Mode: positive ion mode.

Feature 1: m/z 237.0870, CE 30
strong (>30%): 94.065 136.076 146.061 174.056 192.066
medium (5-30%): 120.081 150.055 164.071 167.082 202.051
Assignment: Peaks explained: 174.056 C10H8NO2+, 136.076 C8H10NO+. C11H12N2O4, [M+H]+: Formylkynurenine or an isomer (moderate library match). NC(CC(=O)c1ccccc1NC=O)C(=O)O.

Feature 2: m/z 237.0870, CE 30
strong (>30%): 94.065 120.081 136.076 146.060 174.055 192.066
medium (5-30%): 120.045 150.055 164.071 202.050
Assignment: Assigned ions: 192.066 C10H10NO3+, 174.055 C10H8NO2+, 150.055 C8H8NO2+, 146.060 C9H8NO+, 136.076 C8H10NO+, 94.065 C6H8N+. Formylkynurenine, C11H12N2O4, [M+H]+, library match (level 2). SMILES NC(CC(=O)c1ccccc1NC=O)C(=O)O A positional isomer or stereoisomer could give the same spectrum.

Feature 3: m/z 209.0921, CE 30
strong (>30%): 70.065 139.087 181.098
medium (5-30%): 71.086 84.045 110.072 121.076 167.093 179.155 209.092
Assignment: Composition C10H13N2O3+; not identified further. Confidence 0.99.
Structure candidates for C10H14N2O4 [M+H-H2O]+, most likely first: Cyclo(Pro-Glu), O=C(O)CCC1NC(=O)C2CCCN2C1=O (0.21) | PyroGlu-Pro, O=C1CCC(C(=O)N2CCCC2C(=O)O)N1 (0.04) | something else (0.75)

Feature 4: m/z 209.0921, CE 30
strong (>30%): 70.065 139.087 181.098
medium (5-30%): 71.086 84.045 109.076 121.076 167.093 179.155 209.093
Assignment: Assigned ions: 181.098 C9H13N2O2+, 139.087 C7H11N2O+, 121.076 C7H9N2+, 109.076 C6H9N2+, 84.045 C4H6NO+, 70.065 C4H8N+. Composition C10H13N2O3+; not identified further. Confidence 0.99.
Structure candidates for C10H14N2O4 [M+H-H2O]+, most likely first: Cyclo(Pro-Glu), O=C(O)CCC1NC(=O)C2CCCN2C1=O (0.21) | PyroGlu-Pro, O=C1CCC(C(=O)N2CCCC2C(=O)O)N1 (0.04) | something else (0.75)

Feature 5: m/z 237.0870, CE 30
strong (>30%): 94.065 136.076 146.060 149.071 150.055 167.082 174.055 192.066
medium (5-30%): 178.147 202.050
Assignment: Peaks explained: 174.055 C10H8NO2+, 146.060 C9H8NO+, 136.076 C8H10NO+. Level 3: C11H12N2O4 | [M+H]+ | Formylkynurenine or isomer | NC(CC(=O)c1ccccc1NC=O)C(=O)O.

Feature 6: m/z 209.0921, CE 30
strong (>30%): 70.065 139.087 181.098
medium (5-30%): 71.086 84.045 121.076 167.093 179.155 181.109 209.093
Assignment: Assigned ions: 181.098 C9H13N2O2+, 139.087 C7H11N2O+, 70.065 C4H8N+. Composition C10H13N2O3+; not identified further. Confidence 0.99.
Structure candidates for C10H14N2O4 [M+H-H2O]+, most likely first: Cyclo(Pro-Glu), O=C(O)CCC1NC(=O)C2CCCN2C1=O (0.21) | PyroGlu-Pro, O=C1CCC(C(=O)N2CCCC2C(=O)O)N1 (0.04) | something else (0.75)

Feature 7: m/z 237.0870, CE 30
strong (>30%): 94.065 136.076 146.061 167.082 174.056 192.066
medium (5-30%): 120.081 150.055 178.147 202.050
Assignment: Assigned ions: 174.056 C10H8NO2+, 146.061 C9H8NO+, 136.076 C8H10NO+. [M+H]+ of C11H12N2O4. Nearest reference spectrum Formylkynurenine, NC(CC(=O)c1ccccc1NC=O)C(=O)O; the fit is partial, so an isomer is as likely.

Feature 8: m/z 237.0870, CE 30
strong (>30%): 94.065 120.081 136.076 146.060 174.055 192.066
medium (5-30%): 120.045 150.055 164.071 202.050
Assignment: Assigned ions: 192.066 C10H10NO3+, 174.055 C10H8NO2+, 150.055 C8H8NO2+, 146.060 C9H8NO+, 136.076 C8H10NO+, 94.065 C6H8N+. Level 2: Formylkynurenine | C11H12N2O4 | [M+H]+ | C(C(=O)c1ccccc1NC=O)C(N)C(=O)O.

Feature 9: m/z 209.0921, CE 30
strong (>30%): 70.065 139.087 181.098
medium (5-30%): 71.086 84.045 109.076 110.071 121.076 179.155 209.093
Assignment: Fragment formulas: 181.098 C9H13N2O2+, 139.087 C7H11N2O+, 84.045 C4H6NO+, 70.065 C4H8N+. Composition C10H13N2O3+; not identified further. Likely class: Carboxylic acids and derivatives. Confidence 0.99.
Structure candidates for C10H14N2O4 [M+H-H2O]+, most likely first: Cyclo(Pro-Glu), O=C(O)CCC1NC(=O)C2CCCN2C1=O (0.21) | PyroGlu-Pro, O=C1CCC(C(=O)N2CCCC2C(=O)O)N1 (0.04) | something else (0.75)

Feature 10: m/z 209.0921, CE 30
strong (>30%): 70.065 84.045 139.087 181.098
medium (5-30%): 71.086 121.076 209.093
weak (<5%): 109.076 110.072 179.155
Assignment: Fragments: 181.098 C9H13N2O2+, 139.087 C7H11N2O+, 70.065 C4H8N+. Composition C10H13N2O3+; not identified further. Confidence 0.99.
Structure candidates for C10H14N2O4 [M+H-H2O]+, most likely first: Cyclo(Pro-Glu), O=C(O)CCC1NC(=O)C2CCCN2C1=O (0.21) | PyroGlu-Pro, O=C1CCC(C(=O)N2CCCC2C(=O)O)N1 (0.04) | something else (0.75)

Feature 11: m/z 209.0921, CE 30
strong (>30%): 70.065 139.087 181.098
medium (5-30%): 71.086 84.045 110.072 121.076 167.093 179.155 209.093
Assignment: Peaks explained: 139.087 C7H11N2O+, 70.065 C4H8N+. Composition C10H13N2O3+; not identified further. Confidence 0.99.
Structure candidates for C10H14N2O4 [M+H-H2O]+, most likely first: Cyclo(Pro-Glu), O=C(O)CCC1NC(=O)C2CCCN2C1=O (0.21) | PyroGlu-Pro, O=C1CCC(C(=O)N2CCCC2C(=O)O)N1 (0.04) | something else (0.75)

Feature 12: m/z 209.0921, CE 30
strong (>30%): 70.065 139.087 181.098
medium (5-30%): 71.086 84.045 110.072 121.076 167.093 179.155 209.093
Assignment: Fragment formulas: 181.098 C9H13N2O2+, 139.087 C7H11N2O+, 121.076 C7H9N2+, 84.045 C4H6NO+, 70.065 C4H8N+. Composition C10H13N2O3+; not identified further. Likely class: Carboxylic acids and derivatives. Confidence 0.99.
Structure candidates for C10H14N2O4 [M+H-H2O]+, most likely first: Cyclo(Pro-Glu), O=C(O)CCC1NC(=O)C2CCCN2C1=O (0.21) | PyroGlu-Pro, O=C1CCC(C(=O)N2CCCC2C(=O)O)N1 (0.04) | something else (0.75)

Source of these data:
Source: Bacteroides uniformis
Acquired on: Thermo Orbitrap Exploris 480
Preparation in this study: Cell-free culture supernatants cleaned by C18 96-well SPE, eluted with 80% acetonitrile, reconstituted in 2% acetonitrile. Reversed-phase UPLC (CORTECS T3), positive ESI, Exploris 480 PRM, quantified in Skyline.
Sample metadata: material: culture supernatant; medium: tryptic soy broth; strain: strain C3; condition: MECFS; chromatography: Reversed phase; CORTECS UPLC T3 (50 x 2.1mm, 1.6um)
Study: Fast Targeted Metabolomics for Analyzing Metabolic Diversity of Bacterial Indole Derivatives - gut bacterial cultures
